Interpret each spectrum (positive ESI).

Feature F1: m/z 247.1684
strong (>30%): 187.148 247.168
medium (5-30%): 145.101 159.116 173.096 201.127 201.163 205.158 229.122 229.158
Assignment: The ion is C16H23O2+. Confidence 0.99. Retention 1075 s.
Fragment ions: 247.168 C16H23O2+ precursor | 229.158 C16H21O+ (loss of H2O) | 205.158 C14H21O+ (loss of C2H2O) | 201.163 C15H21+ (loss of CH2O2) | 201.127 C14H17O+ (loss of C2H6O) | 187.148 C14H19+ (loss of C2H4O2) | 173.096 C12H13O+ (loss of C4H10O) | 159.116 C12H15+ (loss of C4H8O2) | 145.101 C11H13+

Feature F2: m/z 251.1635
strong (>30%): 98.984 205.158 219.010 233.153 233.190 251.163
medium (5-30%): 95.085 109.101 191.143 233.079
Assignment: C15H23O3+; most likely C15H22O3 as [M+H]+. No structure assigned. Confidence 0.92. Retention 1075 s.
Fragment ions: 251.163 C15H23O3+ precursor | 233.153 C15H21O2+ (loss of H2O) | 205.158 C14H21O+ (loss of CH2O2) | 191.143 C13H19O+ (loss of C2H4O2) | 109.101 C8H13+ | 95.085 C7H11+

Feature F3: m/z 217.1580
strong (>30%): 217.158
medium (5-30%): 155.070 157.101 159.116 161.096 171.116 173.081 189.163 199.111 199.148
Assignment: The ion is C15H21O+. Confidence 1.00. Retention 1076 s.
Fragment ions: 217.158 C15H21O+ precursor | 199.148 C15H19+ (loss of H2O) | 189.163 C14H21+ (loss of CO) | 171.116 C13H15+ (loss of C2H6O) | 161.096 C11H13O+ (loss of C4H8) | 159.116 C12H15+ (loss of C3H6O) | 157.101 C12H13+ (loss of C3H8O)

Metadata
Acquired on: Q Exactive HF
Material: river surface water
Extract: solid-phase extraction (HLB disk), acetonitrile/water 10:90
Method: LC-HRMS Q Exactive HF, positive mode
Setting: river, Luxembourg monitoring
Study: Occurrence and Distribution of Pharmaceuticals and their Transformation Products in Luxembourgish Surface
